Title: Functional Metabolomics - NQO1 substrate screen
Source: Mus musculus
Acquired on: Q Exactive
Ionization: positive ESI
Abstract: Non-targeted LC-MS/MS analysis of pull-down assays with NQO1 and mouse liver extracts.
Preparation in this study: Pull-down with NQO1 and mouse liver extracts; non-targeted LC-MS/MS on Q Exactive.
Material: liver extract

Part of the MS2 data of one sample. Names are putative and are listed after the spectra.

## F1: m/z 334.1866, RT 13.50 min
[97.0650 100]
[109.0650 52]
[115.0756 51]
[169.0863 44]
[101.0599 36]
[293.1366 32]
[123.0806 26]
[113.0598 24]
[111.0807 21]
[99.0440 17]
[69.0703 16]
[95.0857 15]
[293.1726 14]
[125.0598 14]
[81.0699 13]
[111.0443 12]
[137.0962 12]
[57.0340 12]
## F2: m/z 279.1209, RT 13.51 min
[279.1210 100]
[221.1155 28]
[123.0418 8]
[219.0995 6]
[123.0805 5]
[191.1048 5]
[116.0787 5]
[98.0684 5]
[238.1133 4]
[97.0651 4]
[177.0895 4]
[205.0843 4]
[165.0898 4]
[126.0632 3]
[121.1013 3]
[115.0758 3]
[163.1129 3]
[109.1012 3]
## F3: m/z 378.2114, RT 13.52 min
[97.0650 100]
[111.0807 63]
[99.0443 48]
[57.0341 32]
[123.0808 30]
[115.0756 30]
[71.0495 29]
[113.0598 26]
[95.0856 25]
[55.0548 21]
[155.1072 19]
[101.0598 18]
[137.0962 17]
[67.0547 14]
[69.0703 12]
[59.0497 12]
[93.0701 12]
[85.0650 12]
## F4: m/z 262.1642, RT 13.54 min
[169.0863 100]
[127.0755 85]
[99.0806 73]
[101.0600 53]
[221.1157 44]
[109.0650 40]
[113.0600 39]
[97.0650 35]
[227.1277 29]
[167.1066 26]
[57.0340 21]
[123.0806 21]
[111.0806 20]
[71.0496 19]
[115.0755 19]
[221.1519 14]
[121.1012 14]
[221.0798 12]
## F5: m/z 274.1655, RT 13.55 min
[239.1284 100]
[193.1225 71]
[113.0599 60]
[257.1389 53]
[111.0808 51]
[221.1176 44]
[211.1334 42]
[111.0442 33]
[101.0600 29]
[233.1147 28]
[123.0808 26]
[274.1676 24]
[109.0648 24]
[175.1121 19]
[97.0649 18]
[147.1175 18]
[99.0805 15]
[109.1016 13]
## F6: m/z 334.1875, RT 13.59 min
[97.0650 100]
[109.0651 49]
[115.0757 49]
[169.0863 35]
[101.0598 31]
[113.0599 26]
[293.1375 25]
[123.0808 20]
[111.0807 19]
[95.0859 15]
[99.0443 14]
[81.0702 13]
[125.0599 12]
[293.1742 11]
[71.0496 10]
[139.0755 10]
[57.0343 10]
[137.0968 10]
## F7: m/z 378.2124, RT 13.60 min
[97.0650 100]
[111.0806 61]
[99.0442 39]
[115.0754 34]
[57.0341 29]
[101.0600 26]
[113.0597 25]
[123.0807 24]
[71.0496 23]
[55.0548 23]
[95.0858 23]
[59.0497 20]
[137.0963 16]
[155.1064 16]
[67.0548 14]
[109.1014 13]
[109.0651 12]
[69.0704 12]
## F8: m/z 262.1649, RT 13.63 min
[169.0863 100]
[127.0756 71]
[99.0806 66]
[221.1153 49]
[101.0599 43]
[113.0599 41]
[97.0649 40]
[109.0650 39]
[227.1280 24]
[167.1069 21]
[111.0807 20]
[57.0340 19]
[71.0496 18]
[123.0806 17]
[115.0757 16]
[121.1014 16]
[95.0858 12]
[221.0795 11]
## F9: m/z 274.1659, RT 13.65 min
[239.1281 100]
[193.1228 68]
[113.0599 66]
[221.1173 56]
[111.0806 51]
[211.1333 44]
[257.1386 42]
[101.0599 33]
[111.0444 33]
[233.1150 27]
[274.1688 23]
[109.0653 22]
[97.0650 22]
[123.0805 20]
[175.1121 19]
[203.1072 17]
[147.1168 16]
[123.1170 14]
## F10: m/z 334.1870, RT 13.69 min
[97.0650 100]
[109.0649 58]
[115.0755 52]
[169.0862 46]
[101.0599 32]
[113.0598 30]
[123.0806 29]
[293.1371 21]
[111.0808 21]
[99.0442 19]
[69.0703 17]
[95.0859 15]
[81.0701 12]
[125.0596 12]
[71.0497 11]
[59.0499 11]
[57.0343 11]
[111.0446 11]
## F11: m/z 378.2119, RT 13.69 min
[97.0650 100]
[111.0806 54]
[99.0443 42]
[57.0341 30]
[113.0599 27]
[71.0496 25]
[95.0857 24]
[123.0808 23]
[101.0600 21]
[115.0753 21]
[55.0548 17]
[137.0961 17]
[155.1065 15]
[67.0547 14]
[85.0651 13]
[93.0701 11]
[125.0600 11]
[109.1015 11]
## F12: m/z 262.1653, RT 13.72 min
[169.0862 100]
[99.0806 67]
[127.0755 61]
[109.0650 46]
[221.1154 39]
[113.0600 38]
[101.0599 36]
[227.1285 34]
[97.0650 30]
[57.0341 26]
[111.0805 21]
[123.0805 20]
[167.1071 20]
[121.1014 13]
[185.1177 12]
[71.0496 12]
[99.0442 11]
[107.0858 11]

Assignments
F1 (334.1866): Likely formula C15H24O7 ([M+NH4]+, ion C15H28NO7+).
Peaks:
- m/z 57.0340 C3H5O+
- m/z 69.0703 C5H9+
- m/z 81.0699 C6H9+
- m/z 95.0857 C7H11+
- m/z 97.0650 C6H9O+
- m/z 99.0440 C5H7O2+
- m/z 101.0599 C5H9O2+
- m/z 109.0650 C7H9O+
- m/z 111.0443 C6H7O2+
- m/z 111.0807 C7H11O+
- m/z 113.0598 C6H9O2+
- m/z 115.0756 C6H11O2+
- m/z 125.0598 C7H9O2+
- m/z 169.0863 C9H13O3+
F2 (279.1209): Likely formula C13H20O5 ([M+Na]+, ion C13H20NaO5+). Another ion of the same compound would help confirm this.
Peaks:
- m/z 97.0651 C6H9O+
- m/z 109.1012 C8H13+
- m/z 115.0758 C6H11O2+
- m/z 123.0418 C5H8NaO2+
- m/z 163.1129 C11H15O+
- m/z 165.0898 C8H14NaO2+
- m/z 177.0895 C9H14NaO2+
- m/z 191.1048 C10H16NaO2+ loss of C3H4O3
- m/z 205.0843 C10H14NaO3+ loss of C3H6O2
- m/z 219.0995 C11H16NaO3+ loss of C2H4O2
- m/z 221.1155 C11H18NaO3+ loss of C2H2O2
- m/z 279.1210 C13H20NaO5+ precursor
F3 (378.2114): Ion formula C17H32NO8+; adduct and structure open.
Peaks:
- m/z 55.0548 C4H7+
- m/z 57.0341 C3H5O+
- m/z 59.0497 C3H7O+
- m/z 67.0547 C5H7+
- m/z 69.0703 C5H9+
- m/z 71.0495 C4H7O+
- m/z 85.0650 C5H9O+
- m/z 93.0701 C7H9+
- m/z 95.0856 C7H11+
- m/z 97.0650 C6H9O+
- m/z 99.0443 C5H7O2+
- m/z 101.0598 C5H9O2+
- m/z 111.0807 C7H11O+
- m/z 113.0598 C6H9O2+
- m/z 115.0756 C6H11O2+
- m/z 155.1072 C9H15O2+
Candidates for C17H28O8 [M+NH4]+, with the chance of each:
- C(OCC(COCC1CO1)(COCC1CO1)COCC1CO1)C1CO1: 0.23
- none of these: 0.77
F4 (262.1642): Likely formula C12H20O5 ([M+NH4]+, ion C12H24NO5+).
Peaks:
- m/z 57.0340 C3H5O+
- m/z 71.0496 C4H7O+
- m/z 97.0650 C6H9O+
- m/z 99.0806 C6H11O+
- m/z 101.0600 C5H9O2+
- m/z 109.0650 C7H9O+
- m/z 111.0806 C7H11O+
- m/z 113.0600 C6H9O2+
- m/z 115.0755 C6H11O2+
- m/z 127.0755 C7H11O2+
- m/z 167.1066 C10H15O2+ loss of C2H9NO3
- m/z 169.0863 C9H13O3+ loss of C3H11NO2
- m/z 227.1277 C12H19O4+ loss of H2O + NH3
F5 (274.1655): Likely formula C13H20O5 ([M+NH4]+, ion C13H24NO5+).
Peaks:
- m/z 97.0649 C6H9O+
- m/z 99.0805 C6H11O+
- m/z 101.0600 C5H9O2+
- m/z 109.0648 C7H9O+
- m/z 109.1016 C8H13+
- m/z 111.0442 C6H7O2+
- m/z 111.0808 C7H11O+
- m/z 113.0599 C6H9O2+
- m/z 147.1175 C11H15+
- m/z 175.1121 C12H15O+ loss of CH9NO4
- m/z 193.1225 C12H17O2+ loss of CH7NO3
- m/z 211.1334 C12H19O3+ loss of CH5NO2
- m/z 221.1176 C13H17O3+ loss of 2 H2O + NH3
- m/z 239.1284 C13H19O4+ loss of H2O + NH3
- m/z 257.1389 C13H21O5+ loss of NH3
- m/z 274.1676 C13H24NO5+ precursor
Candidates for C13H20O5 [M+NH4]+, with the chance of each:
- CC1CC(C)(C2OC(=O)C(C)C(O)C2C)OC1=O: 0.37
- CC(=O)C1(C)CC2(O)CC(C)(C(C)=O)OC2(C)O1: 0.08
- none of these: 0.55
F6 (334.1875): Likely formula C15H24O7 ([M+NH4]+, ion C15H28NO7+).
Peaks:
- m/z 57.0343 C3H5O+
- m/z 71.0496 C4H7O+
- m/z 81.0702 C6H9+
- m/z 95.0859 C7H11+
- m/z 97.0650 C6H9O+
- m/z 99.0443 C5H7O2+
- m/z 101.0598 C5H9O2+
- m/z 109.0651 C7H9O+
- m/z 111.0807 C7H11O+
- m/z 113.0599 C6H9O2+
- m/z 115.0757 C6H11O2+
- m/z 125.0599 C7H9O2+
- m/z 139.0755 C8H11O2+
- m/z 169.0863 C9H13O3+
F7 (378.2124): Ion formula C17H32NO8+; adduct and structure open.
Peaks:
- m/z 55.0548 C4H7+
- m/z 57.0341 C3H5O+
- m/z 59.0497 C3H7O+
- m/z 67.0548 C5H7+
- m/z 69.0704 C5H9+
- m/z 71.0496 C4H7O+
- m/z 95.0858 C7H11+
- m/z 97.0650 C6H9O+
- m/z 99.0442 C5H7O2+
- m/z 101.0600 C5H9O2+
- m/z 109.0651 C7H9O+
- m/z 109.1014 C8H13+
- m/z 111.0806 C7H11O+
- m/z 113.0597 C6H9O2+
- m/z 115.0754 C6H11O2+
- m/z 155.1064 C9H15O2+
Candidates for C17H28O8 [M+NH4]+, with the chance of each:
- C(OCC(COCC1CO1)(COCC1CO1)COCC1CO1)C1CO1: 0.13
- none of these: 0.87
F8 (262.1649): Likely formula C12H20O5 ([M+NH4]+, ion C12H24NO5+).
Peaks:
- m/z 57.0340 C3H5O+
- m/z 71.0496 C4H7O+
- m/z 95.0858 C7H11+
- m/z 97.0649 C6H9O+
- m/z 99.0806 C6H11O+
- m/z 101.0599 C5H9O2+
- m/z 109.0650 C7H9O+
- m/z 111.0807 C7H11O+
- m/z 113.0599 C6H9O2+
- m/z 115.0757 C6H11O2+
- m/z 127.0756 C7H11O2+
- m/z 167.1069 C10H15O2+ loss of C2H9NO3
- m/z 169.0863 C9H13O3+ loss of C3H11NO2
- m/z 227.1280 C12H19O4+ loss of H2O + NH3
F9 (274.1659): Likely formula C13H20O5 ([M+NH4]+, ion C13H24NO5+).
Peaks:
- m/z 97.0650 C6H9O+
- m/z 101.0599 C5H9O2+
- m/z 109.0653 C7H9O+
- m/z 111.0444 C6H7O2+
- m/z 111.0806 C7H11O+
- m/z 113.0599 C6H9O2+
- m/z 123.1170 C9H15+
- m/z 147.1168 C11H15+
- m/z 175.1121 C12H15O+ loss of CH9NO4
- m/z 193.1228 C12H17O2+ loss of CH7NO3
- m/z 203.1072 C13H15O2+ loss of H9NO3
- m/z 211.1333 C12H19O3+ loss of CH5NO2
- m/z 221.1173 C13H17O3+ loss of 2 H2O + NH3
- m/z 239.1281 C13H19O4+ loss of H2O + NH3
- m/z 257.1386 C13H21O5+ loss of NH3
Candidates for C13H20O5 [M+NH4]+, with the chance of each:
- CC1CC(C)(C2OC(=O)C(C)C(O)C2C)OC1=O: 0.37
- CC(=O)C1(C)CC2(O)CC(C)(C(C)=O)OC2(C)O1: 0.08
- none of these: 0.55
F10 (334.1870): Likely formula C15H24O7 ([M+NH4]+, ion C15H28NO7+).
Peaks:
- m/z 57.0343 C3H5O+
- m/z 59.0499 C3H7O+
- m/z 69.0703 C5H9+
- m/z 71.0497 C4H7O+
- m/z 81.0701 C6H9+
- m/z 95.0859 C7H11+
- m/z 97.0650 C6H9O+
- m/z 99.0442 C5H7O2+
- m/z 101.0599 C5H9O2+
- m/z 109.0649 C7H9O+
- m/z 111.0446 C6H7O2+
- m/z 111.0808 C7H11O+
- m/z 113.0598 C6H9O2+
- m/z 115.0755 C6H11O2+
- m/z 125.0596 C7H9O2+
- m/z 169.0862 C9H13O3+
F11 (378.2119): Ion formula C17H32NO8+; adduct and structure open.
Peaks:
- m/z 55.0548 C4H7+
- m/z 57.0341 C3H5O+
- m/z 67.0547 C5H7+
- m/z 71.0496 C4H7O+
- m/z 85.0651 C5H9O+
- m/z 93.0701 C7H9+
- m/z 95.0857 C7H11+
- m/z 97.0650 C6H9O+
- m/z 99.0443 C5H7O2+
- m/z 101.0600 C5H9O2+
- m/z 109.1015 C8H13+
- m/z 111.0806 C7H11O+
- m/z 113.0599 C6H9O2+
- m/z 115.0753 C6H11O2+
- m/z 125.0600 C7H9O2+
- m/z 155.1065 C9H15O2+
Candidates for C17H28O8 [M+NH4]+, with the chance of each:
- C(OCC(COCC1CO1)(COCC1CO1)COCC1CO1)C1CO1: 0.23
- none of these: 0.77
F12 (262.1653): Likely formula C12H20O5 ([M+NH4]+, ion C12H24NO5+).
Peaks:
- m/z 57.0341 C3H5O+
- m/z 71.0496 C4H7O+
- m/z 97.0650 C6H9O+
- m/z 99.0442 C5H7O2+
- m/z 99.0806 C6H11O+
- m/z 101.0599 C5H9O2+
- m/z 107.0858 C8H11+
- m/z 109.0650 C7H9O+
- m/z 111.0805 C7H11O+
- m/z 113.0600 C6H9O2+
- m/z 127.0755 C7H11O2+
- m/z 167.1071 C10H15O2+ loss of C2H9NO3
- m/z 169.0862 C9H13O3+ loss of C3H11NO2
- m/z 185.1177 C10H17O3+ loss of C2H7NO2
- m/z 227.1285 C12H19O4+ loss of H2O + NH3
